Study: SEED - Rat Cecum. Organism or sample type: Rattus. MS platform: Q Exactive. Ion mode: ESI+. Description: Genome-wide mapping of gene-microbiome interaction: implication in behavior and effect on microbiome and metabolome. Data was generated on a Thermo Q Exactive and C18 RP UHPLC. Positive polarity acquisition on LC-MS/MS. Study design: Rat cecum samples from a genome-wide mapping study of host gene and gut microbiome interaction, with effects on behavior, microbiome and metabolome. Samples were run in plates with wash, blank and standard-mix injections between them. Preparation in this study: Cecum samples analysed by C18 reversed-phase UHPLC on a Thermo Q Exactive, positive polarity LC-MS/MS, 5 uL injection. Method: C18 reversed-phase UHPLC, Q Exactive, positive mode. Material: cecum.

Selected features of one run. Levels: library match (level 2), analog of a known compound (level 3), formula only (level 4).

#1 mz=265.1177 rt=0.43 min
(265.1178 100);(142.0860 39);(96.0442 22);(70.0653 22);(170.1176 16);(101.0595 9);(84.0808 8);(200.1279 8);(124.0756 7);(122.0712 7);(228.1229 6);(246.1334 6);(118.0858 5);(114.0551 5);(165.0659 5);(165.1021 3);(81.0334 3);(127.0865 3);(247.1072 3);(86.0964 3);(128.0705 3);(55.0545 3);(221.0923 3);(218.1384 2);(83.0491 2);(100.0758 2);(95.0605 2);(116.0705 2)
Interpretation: Composition C13H17N2O4+; not identified further.
Assigned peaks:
  55.0545 C4H7+
  70.0653 C4H8N+ (loss of C9H9NO4)
  81.0334 C5H5O+ (loss of C8H12N2O3)
  83.0491 C5H7O+ (loss of C8H10N2O3)
  84.0808 C5H10N+ (loss of C8H7NO4)
  86.0964 C5H12N+ (loss of C8H5NO4)
  95.0605 C5H7N2+ (loss of C8H10O4)
  96.0442 C5H6NO+ (loss of C8H11NO3)
  100.0758 C5H10NO+ (loss of C8H7NO3)
  101.0595 C5H9O2+ (loss of C8H8N2O2)
  114.0551 C5H8NO2+ (loss of C8H9NO2)
  116.0705 C5H10NO2+ (loss of C8H7NO2)
  118.0858 C5H12NO2+ (loss of C8H5NO2)
  124.0756 C7H10NO+ (loss of C6H7NO3)
  127.0865 C6H11N2O+ (loss of C7H6O3)
  128.0705 C6H10NO2+ (loss of C7H7NO2)
  142.0860 C7H12NO2+ (loss of C6H5NO2)
  165.0659 C8H9N2O2+ (loss of C5H8O2)
  165.1021 C9H13N2O+ (loss of C4H4O3)
  221.0923 C11H13N2O3+ (loss of C2H4O)
  247.1072 C13H15N2O3+ (loss of H2O)
  265.1178 C13H17N2O4+ (precursor)

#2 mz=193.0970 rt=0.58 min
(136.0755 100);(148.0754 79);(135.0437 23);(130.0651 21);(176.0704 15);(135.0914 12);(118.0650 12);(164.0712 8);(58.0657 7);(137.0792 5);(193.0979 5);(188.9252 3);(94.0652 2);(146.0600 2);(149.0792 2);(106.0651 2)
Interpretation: Composition C10H13N2O2+; not identified further.
Possible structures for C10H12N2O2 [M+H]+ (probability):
  N-[2-(3-aminopropanoyl)phenyl]formamide, NCCC(=O)c1ccccc1NC=O 0.44
  N-(2-acetylphenyl)-2-aminoacetamide, CC(=O)c1ccccc1NC(=O)CN 0.22
  something else 0.34
Assigned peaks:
  58.0657 C3H8N+ (loss of C7H5NO2)
  118.0650 C8H8N+ (loss of C2H5NO2)
  130.0651 C9H8N+ (loss of CH5NO2)
  135.0437 C8H7O2+ (loss of C2H6N2)
  135.0914 C8H11N2+ (loss of C2H2O2)
  136.0755 C8H10NO+ (loss of C2H3NO)
  148.0754 C9H10NO+ (loss of CH3NO)
  164.0712 C9H10NO2+ (loss of CH3N)
  176.0704 C10H10NO2+ (loss of NH3)
  193.0979 C10H13N2O2+ (precursor)

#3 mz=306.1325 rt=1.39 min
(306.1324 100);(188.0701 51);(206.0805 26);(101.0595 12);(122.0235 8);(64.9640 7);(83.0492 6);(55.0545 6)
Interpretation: Best ion formula, uncertain: C16H20NO5+.
Assigned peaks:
  55.0545 C4H7+
  83.0492 C5H7O+
  101.0595 C5H9O2+
  122.0235 C6H4NO2+ (loss of C10H16O3)
  188.0701 C11H10NO2+ (loss of C5H10O3)
  206.0805 C11H12NO3+ (loss of C5H8O2)
  306.1324 C16H20NO5+ (precursor)

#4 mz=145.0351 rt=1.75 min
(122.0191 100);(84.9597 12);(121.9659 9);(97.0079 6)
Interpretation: No confident match or formula.

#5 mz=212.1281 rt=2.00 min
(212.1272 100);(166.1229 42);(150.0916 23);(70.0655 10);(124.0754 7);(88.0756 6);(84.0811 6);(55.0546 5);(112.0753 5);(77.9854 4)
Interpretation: C11H18NO3+; most likely C11H17NO3 as [M+H]+. No structure assigned.
Possible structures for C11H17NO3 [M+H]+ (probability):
  C#CCCCC(=O)NC(C(=O)O)C(C)C (in silico) 0.12
  C#CCCCC(=O)NCCCCC(=O)O (in silico) 0.06
  something else 0.82
Assigned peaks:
  55.0546 C4H7+ (loss of C7H11NO3)
  70.0655 C4H8N+ (loss of C7H10O3)
  84.0811 C5H10N+ (loss of C6H8O3)
  88.0756 C4H10NO+ (loss of C7H8O2)
  112.0753 C6H10NO+ (loss of C5H8O2)
  124.0754 C7H10NO+ (loss of C4H8O2)
  150.0916 C9H12NO+ (loss of C2H6O2)
  166.1229 C10H16NO+ (loss of CH2O2)
  212.1272 C11H18NO3+ (precursor)

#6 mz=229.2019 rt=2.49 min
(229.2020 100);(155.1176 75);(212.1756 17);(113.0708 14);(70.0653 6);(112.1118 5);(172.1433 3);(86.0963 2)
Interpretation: C11H25N4O+; most likely C11H24N4O as [M+H]+. No structure assigned.
Possible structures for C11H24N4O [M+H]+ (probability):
  NCCCNCCCCN1CCCNC1=O (in silico) 0.15
  N-(3-aminopropyl)-N'-(3-isocyanatopropyl)butane-1,4-diamine, NCCCNCCCCNCCCN=C=O 0.03
  something else 0.82
Assigned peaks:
  70.0653 C4H8N+ (loss of C7H17N3O)
  112.1118 C7H14N+ (loss of C4H11N3O)
  113.0708 C5H9N2O+ (loss of C6H16N2)
  155.1176 C8H15N2O+ (loss of C3H10N2)
  212.1756 C11H22N3O+ (loss of NH3)
  229.2020 C11H25N4O+ (precursor)

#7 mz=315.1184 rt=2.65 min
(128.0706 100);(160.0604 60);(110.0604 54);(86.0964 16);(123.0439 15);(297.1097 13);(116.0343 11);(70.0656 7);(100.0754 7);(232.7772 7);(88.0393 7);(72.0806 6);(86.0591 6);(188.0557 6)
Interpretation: Best ion formula, uncertain: C13H19N2O7+.
Assigned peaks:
  70.0656 C4H8N+
  72.0806 C4H10N+
  86.0591 C4H8NO+
  86.0964 C5H12N+
  88.0393 C3H6NO2+
  100.0754 C5H10NO+
  110.0604 C6H8NO+
  116.0343 C4H6NO3+ (loss of C9H13NO4)
  123.0439 C7H7O2+ (loss of C6H12N2O5)
  128.0706 C6H10NO2+ (loss of C7H9NO5)
  160.0604 C6H10NO4+ (loss of C7H9NO3)
  188.0557 C7H10NO5+ (loss of C6H9NO2)

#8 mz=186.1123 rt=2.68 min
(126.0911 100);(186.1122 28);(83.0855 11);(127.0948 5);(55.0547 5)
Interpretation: Composition C9H16NO3+; not identified further.
Assigned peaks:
  55.0547 C4H7+ (loss of C5H9NO3)
  83.0855 C6H11+ (loss of C3H5NO3)
  126.0911 C7H12NO+ (loss of C2H4O2)
  186.1122 C9H16NO3+ (precursor)

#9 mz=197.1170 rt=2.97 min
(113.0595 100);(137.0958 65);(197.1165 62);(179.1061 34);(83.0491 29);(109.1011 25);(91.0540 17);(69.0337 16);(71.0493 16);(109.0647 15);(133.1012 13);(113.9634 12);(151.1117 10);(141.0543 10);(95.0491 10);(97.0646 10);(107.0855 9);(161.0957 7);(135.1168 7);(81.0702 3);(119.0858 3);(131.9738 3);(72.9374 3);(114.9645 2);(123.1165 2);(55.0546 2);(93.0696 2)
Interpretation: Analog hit: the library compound | C=CCc1cc(OC)c(O)cc1C | [M+H]+ | delta +18.0106 | +H2O. Ion formula C11H17O3+. The formula is firmer than the structure.
Assigned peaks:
  81.0702 C6H9+ (loss of C5H8O3)
  91.0540 C7H7+ (loss of C4H10O3)
  93.0696 C7H9+ (loss of C4H8O3)
  95.0491 C6H7O+ (loss of C5H10O2)
  107.0855 C8H11+ (loss of C3H6O3)
  109.0647 C7H9O+ (loss of C4H8O2)
  109.1011 C8H13+ (loss of C3H4O3)
  113.0595 C6H9O2+ (loss of C5H8O)
  119.0858 C9H11+ (loss of C2H6O3)
  123.1165 C9H15+ (loss of C2H2O3)
  133.1012 C10H13+ (loss of CH2O2 + H2O)
  135.1168 C10H15+ (loss of CH2O3)
  137.0958 C9H13O+ (loss of C2H4O2)
  141.0543 C7H9O3+ (loss of C4H8)
  151.1117 C10H15O+ (loss of CH2O2)
  161.0957 C11H13O+ (loss of 2 H2O)
  179.1061 C11H15O2+ (loss of H2O)
  197.1165 C11H17O3+ (precursor)

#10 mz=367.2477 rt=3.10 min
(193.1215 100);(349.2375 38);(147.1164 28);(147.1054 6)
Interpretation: Composition C21H35O5+; not identified further.
Possible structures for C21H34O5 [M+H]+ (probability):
  Cortolone, CC12CCC(O)CC1CCC1C2C(=O)CC2(C)C1CCC2(O)C(O)CO 0.13
  something else 0.87
Assigned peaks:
  147.1164 C11H15+
  193.1215 C12H17O2+ (loss of C9H18O3)
  349.2375 C21H33O4+ (loss of H2O)

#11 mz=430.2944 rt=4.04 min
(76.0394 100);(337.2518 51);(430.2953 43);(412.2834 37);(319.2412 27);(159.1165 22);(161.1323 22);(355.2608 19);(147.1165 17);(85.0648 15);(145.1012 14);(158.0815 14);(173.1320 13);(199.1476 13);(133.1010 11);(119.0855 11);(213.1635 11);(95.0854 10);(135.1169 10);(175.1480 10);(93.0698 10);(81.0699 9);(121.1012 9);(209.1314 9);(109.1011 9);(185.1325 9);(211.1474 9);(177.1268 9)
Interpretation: Composition C26H40NO4+; not identified further. Class: Steroids and steroid derivatives.
Assigned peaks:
  76.0394 C2H6NO2+
  81.0699 C6H9+
  85.0648 C5H9O+
  93.0698 C7H9+
  95.0854 C7H11+
  109.1011 C8H13+
  119.0855 C9H11+
  121.1012 C9H13+
  133.1010 C10H13+
  135.1169 C10H15+
  145.1012 C11H13+
  147.1165 C11H15+
  158.0815 C7H12NO3+
  159.1165 C12H15+
  161.1323 C12H17+
  173.1320 C13H17+
  175.1480 C13H19+
  177.1268 C12H17O+
  185.1325 C14H17+
  199.1476 C15H19+
  209.1314 C16H17+
  211.1474 C16H19+
  213.1635 C16H21+
  319.2412 C24H31+ (loss of C2H9NO4)
  337.2518 C24H33O+ (loss of C2H7NO3)
  412.2834 C26H38NO3+ (loss of H2O)
  430.2953 C26H40NO4+ (precursor)

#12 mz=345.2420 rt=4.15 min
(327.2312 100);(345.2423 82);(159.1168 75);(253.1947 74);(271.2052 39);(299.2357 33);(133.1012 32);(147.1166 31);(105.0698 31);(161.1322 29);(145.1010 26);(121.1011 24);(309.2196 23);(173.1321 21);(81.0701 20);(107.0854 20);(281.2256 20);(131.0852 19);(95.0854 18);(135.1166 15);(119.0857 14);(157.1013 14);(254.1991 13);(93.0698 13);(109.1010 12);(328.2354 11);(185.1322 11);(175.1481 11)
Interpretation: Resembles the [M+H]+ spectrum of 9-acetyl-17-hydroxy-10,14-dimethyl-20-oxahexacyclo[11.9.0.0<2,10>.0<4,9>.0<14, 19>.0<19,21>]docosane (CC(=O)C12CCCCC1CC1C3CC4OC45CC(O)CCC5(C)C3CCC12C, m/z 387.2894); the precursor differs by -C3H6. Ion C22H33O3+, neutral C22H32O3. The scaffold is a hypothesis.
Assigned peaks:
  81.0701 C6H9+
  93.0698 C7H9+
  95.0854 C7H11+
  105.0698 C8H9+
  107.0854 C8H11+
  109.1010 C8H13+
  119.0857 C9H11+
  121.1011 C9H13+
  131.0852 C10H11+
  133.1012 C10H13+
  135.1166 C10H15+
  145.1010 C11H13+
  147.1166 C11H15+ (loss of C11H18O3)
  157.1013 C12H13+ (loss of C10H20O3)
  159.1168 C12H15+ (loss of C10H18O3)
  161.1322 C12H17+ (loss of C10H16O3)
  173.1321 C13H17+ (loss of C9H16O3)
  175.1481 C13H19+ (loss of C9H14O3)
  185.1322 C14H17+ (loss of C8H16O3)
  309.2196 C22H29O+ (loss of 2 H2O)
  327.2312 C22H31O2+ (loss of H2O)
  345.2423 C22H33O3+ (precursor)

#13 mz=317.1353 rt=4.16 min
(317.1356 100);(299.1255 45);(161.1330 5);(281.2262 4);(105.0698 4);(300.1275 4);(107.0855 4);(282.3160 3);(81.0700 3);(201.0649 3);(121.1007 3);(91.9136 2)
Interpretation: C16H22NaO5+; most likely C16H22O5 as [M+Na]+. No structure assigned.
Assigned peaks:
  81.0700 C6H9+
  105.0698 C8H9+
  107.0855 C8H11+
  121.1007 C9H13+ (loss of C7H9NaO5)
  161.1330 C12H17+ (loss of C4H5NaO5)
  299.1255 C16H20NaO4+ (loss of H2O)
  317.1356 C16H22NaO5+ (precursor)

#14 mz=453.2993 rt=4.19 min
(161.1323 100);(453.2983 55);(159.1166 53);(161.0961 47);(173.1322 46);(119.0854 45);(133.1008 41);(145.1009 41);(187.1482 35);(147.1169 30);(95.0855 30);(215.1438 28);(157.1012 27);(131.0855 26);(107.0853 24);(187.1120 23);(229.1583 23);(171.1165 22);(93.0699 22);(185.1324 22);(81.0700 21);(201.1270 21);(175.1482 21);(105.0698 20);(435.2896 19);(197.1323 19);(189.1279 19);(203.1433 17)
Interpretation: Composition C29H41O4+; not identified further.
Assigned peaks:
  81.0700 C6H9+
  93.0699 C7H9+
  95.0855 C7H11+
  105.0698 C8H9+
  107.0853 C8H11+
  119.0854 C9H11+
  131.0855 C10H11+
  133.1008 C10H13+
  145.1009 C11H13+
  147.1169 C11H15+
  157.1012 C12H13+
  159.1166 C12H15+
  161.0961 C11H13O+
  161.1323 C12H17+
  171.1165 C13H15+
  173.1322 C13H17+
  175.1482 C13H19+
  185.1324 C14H17+
  187.1120 C13H15O+
  187.1482 C14H19+
  189.1279 C13H17O+
  197.1323 C15H17+
  201.1270 C14H17O+
  203.1433 C14H19O+
  229.1583 C16H21O+
  435.2896 C29H39O3+ (loss of H2O)
  453.2983 C29H41O4+ (precursor)

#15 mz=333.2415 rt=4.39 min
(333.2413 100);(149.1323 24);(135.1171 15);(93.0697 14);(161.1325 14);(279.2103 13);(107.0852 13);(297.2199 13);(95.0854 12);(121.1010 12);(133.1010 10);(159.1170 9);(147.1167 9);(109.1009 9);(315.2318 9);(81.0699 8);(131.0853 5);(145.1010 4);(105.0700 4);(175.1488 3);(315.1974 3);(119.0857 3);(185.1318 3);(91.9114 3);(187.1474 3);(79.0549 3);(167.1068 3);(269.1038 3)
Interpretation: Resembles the [M+H-H2O]+ spectrum of Deoxycholic acid (CC(CCC(=O)O)C1CCC2C3CCC4CC(O)CCC4(C)C3CC(O)C12C, m/z 375.2894); the precursor differs by -C3H6. That gives C21H33O3+. The scaffold is a hypothesis.
Assigned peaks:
  79.0549 C6H7+
  81.0699 C6H9+
  93.0697 C7H9+
  95.0854 C7H11+
  105.0700 C8H9+
  107.0852 C8H11+
  109.1009 C8H13+
  119.0857 C9H11+
  121.1010 C9H13+
  131.0853 C10H11+
  133.1010 C10H13+
  135.1171 C10H15+ (loss of C11H18O3)
  145.1010 C11H13+ (loss of C10H20O3)
  147.1167 C11H15+ (loss of C10H18O3)
  149.1323 C11H17+ (loss of C10H16O3)
  159.1170 C12H15+ (loss of C9H18O3)
  161.1325 C12H17+ (loss of C9H16O3)
  175.1488 C13H19+ (loss of C8H14O3)
  185.1318 C14H17+ (loss of C7H16O3)
  187.1474 C14H19+ (loss of C7H14O3)
  279.2103 C21H27+ (loss of 3 H2O)
  297.2199 C21H29O+ (loss of 2 H2O)
  315.2318 C21H31O2+ (loss of H2O)
  333.2413 C21H33O3+ (precursor)

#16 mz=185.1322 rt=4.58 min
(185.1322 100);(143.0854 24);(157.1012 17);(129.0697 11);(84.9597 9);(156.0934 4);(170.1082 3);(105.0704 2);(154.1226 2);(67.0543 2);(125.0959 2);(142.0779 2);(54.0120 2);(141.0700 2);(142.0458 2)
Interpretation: Composition C14H17+; not identified further.
Assigned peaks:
  67.0543 C5H7+ (loss of C9H10)
  105.0704 C8H9+ (loss of C6H8)
  129.0697 C10H9+ (loss of C4H8)
  141.0700 C11H9+ (loss of C3H8)
  143.0854 C11H11+ (loss of C3H6)
  156.0934 C12H12+•
  157.1012 C12H13+ (loss of C2H4)
  170.1082 C13H14+•
  185.1322 C14H17+ (precursor)

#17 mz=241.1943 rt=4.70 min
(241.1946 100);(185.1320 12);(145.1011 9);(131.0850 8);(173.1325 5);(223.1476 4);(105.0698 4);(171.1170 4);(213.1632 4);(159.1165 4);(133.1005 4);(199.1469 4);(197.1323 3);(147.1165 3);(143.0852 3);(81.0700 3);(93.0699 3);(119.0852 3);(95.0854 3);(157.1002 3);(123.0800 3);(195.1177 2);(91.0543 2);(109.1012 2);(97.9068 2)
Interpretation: Composition C18H25+; not identified further.
Possible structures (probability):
  CC12CCCC1C1CCC3=CC(O)CCC3=C1CC2 as [M+H-H2O]+ 0.10
  19 norandrosterone, CC12CCC3C4CCC(O)CC4CCC3C1CCC2=O as [M+H-2H2O]+ 0.10
  CC1=CCC2C(C)(CCC3C(C)=CCCC32C)C1=O as [M+H-H2O]+ 0.08
  CC12CCC3C4=C(CCCC4)CCC3C1CCC2=O as [M+H-H2O]+ 0.04
  something else 0.68
Assigned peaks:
  81.0700 C6H9+ (loss of C12H16)
  91.0543 C7H7+ (loss of C11H18)
  93.0699 C7H9+ (loss of C11H16)
  95.0854 C7H11+ (loss of C11H14)
  105.0698 C8H9+ (loss of C10H16)
  109.1012 C8H13+ (loss of C10H12)
  119.0852 C9H11+ (loss of C9H14)
  131.0850 C10H11+ (loss of C8H14)
  133.1005 C10H13+ (loss of C8H12)
  143.0852 C11H11+ (loss of C7H14)
  145.1011 C11H13+ (loss of C7H12)
  147.1165 C11H15+ (loss of C7H10)
  157.1002 C12H13+ (loss of C6H12)
  159.1165 C12H15+ (loss of C6H10)
  171.1170 C13H15+ (loss of C5H10)
  173.1325 C13H17+ (loss of C5H8)
  185.1320 C14H17+ (loss of C4H8)
  197.1323 C15H17+ (loss of C3H8)
  199.1469 C15H19+ (loss of C3H6)
  213.1632 C16H21+ (loss of C2H4)
  241.1946 C18H25+ (precursor)

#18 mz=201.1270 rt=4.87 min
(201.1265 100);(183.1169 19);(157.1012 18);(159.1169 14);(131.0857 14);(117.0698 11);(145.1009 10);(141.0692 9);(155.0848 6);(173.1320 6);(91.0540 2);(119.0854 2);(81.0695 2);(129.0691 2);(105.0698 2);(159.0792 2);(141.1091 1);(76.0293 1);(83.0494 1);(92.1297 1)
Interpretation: Composition C14H17O+; not identified further.
Assigned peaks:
  81.0695 C6H9+ (loss of C8H8O)
  83.0494 C5H7O+ (loss of C9H10)
  91.0540 C7H7+ (loss of C7H10O)
  105.0698 C8H9+ (loss of C6H8O)
  117.0698 C9H9+ (loss of C5H8O)
  119.0854 C9H11+ (loss of C5H6O)
  129.0691 C10H9+ (loss of C4H8O)
  131.0857 C10H11+ (loss of C4H6O)
  141.0692 C11H9+ (loss of C3H8O)
  145.1009 C11H13+ (loss of C3H4O)
  155.0848 C12H11+ (loss of C2H6O)
  157.1012 C12H13+ (loss of C2H4O)
  159.0792 C11H11O+ (loss of C3H6)
  159.1169 C12H15+ (loss of C2H2O)
  173.1320 C13H17+ (loss of CO)
  183.1169 C14H15+ (loss of H2O)
  201.1265 C14H17O+ (precursor)

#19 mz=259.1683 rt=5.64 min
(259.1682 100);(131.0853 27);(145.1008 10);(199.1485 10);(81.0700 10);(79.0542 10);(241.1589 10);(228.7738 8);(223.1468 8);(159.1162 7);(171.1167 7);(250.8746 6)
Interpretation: Composition C17H23O2+; not identified further.
Assigned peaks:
  79.0542 C6H7+ (loss of C11H16O2)
  81.0700 C6H9+ (loss of C11H14O2)
  131.0853 C10H11+ (loss of C7H12O2)
  145.1008 C11H13+ (loss of C6H10O2)
  159.1162 C12H15+ (loss of C5H8O2)
  171.1167 C13H15+ (loss of C4H8O2)
  199.1485 C15H19+ (loss of C2H4O2)
  223.1468 C17H19+ (loss of 2 H2O)
  241.1589 C17H21O+ (loss of H2O)
  259.1682 C17H23O2+ (precursor)

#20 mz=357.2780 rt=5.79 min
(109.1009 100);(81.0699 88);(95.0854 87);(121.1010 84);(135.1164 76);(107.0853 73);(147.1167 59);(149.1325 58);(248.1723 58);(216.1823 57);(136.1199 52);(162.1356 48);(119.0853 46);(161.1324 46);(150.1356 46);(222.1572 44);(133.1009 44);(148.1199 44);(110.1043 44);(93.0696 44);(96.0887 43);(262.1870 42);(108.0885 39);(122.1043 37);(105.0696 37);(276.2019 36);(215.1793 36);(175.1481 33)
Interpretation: Composition C24H37O2+; not identified further. Possibly formed in the source.
Assigned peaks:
  81.0699 C6H9+
  93.0696 C7H9+
  95.0854 C7H11+
  105.0696 C8H9+
  107.0853 C8H11+
  109.1009 C8H13+
  119.0853 C9H11+
  121.1010 C9H13+
  133.1009 C10H13+
  135.1164 C10H15+
  147.1167 C11H15+
  149.1325 C11H17+
  161.1324 C12H17+ (loss of C12H20O2)
  175.1481 C13H19+ (loss of C11H18O2)
  215.1793 C16H23+ (loss of C8H14O2)

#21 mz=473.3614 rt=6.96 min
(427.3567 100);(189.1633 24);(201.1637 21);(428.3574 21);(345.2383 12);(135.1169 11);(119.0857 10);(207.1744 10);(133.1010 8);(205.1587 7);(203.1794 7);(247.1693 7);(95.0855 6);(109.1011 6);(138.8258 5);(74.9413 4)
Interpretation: Tentative: Hederagenin (C30H48O4, [M+H]+), CC1(C)CCC2(C(=O)O)CCC3(C)C(=CCC4C5(C)CCC(O)C(C)(CO)C5CCC43C)C2C1, or a close isomer. Compound class: Lipids and lipid-like molecules > Prenol lipids.
Assigned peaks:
  95.0855 C7H11+
  109.1011 C8H13+
  119.0857 C9H11+
  133.1010 C10H13+
  135.1169 C10H15+
  189.1633 C14H21+
  201.1637 C15H21+
  203.1794 C15H23+
  205.1587 C14H21O+
  207.1744 C14H23O+
  247.1693 C16H23O2+
  427.3567 C29H47O2+ (loss of CH2O2)

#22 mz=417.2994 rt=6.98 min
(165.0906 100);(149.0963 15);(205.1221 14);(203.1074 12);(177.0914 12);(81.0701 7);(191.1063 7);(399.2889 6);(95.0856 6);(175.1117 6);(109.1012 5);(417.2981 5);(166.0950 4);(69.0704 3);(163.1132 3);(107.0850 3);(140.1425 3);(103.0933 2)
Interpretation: Composition C26H41O4+; not identified further. Class: Prenol lipids.
Assigned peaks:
  81.0701 C6H9+
  95.0856 C7H11+
  109.1012 C8H13+
  149.0963 C10H13O+
  165.0906 C10H13O2+
  175.1117 C12H15O+
  177.0914 C11H13O2+
  191.1063 C12H15O2+
  205.1221 C13H17O2+
  399.2889 C26H39O3+ (loss of H2O)
  417.2981 C26H41O4+ (precursor)

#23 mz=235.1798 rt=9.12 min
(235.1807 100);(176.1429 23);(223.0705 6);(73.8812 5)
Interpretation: C14H23N2O+; most likely C14H22N2O as [M+H]+. No structure assigned.
Assigned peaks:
  176.1429 C12H18N+ (loss of C2H5NO)
  235.1807 C14H23N2O+ (precursor)
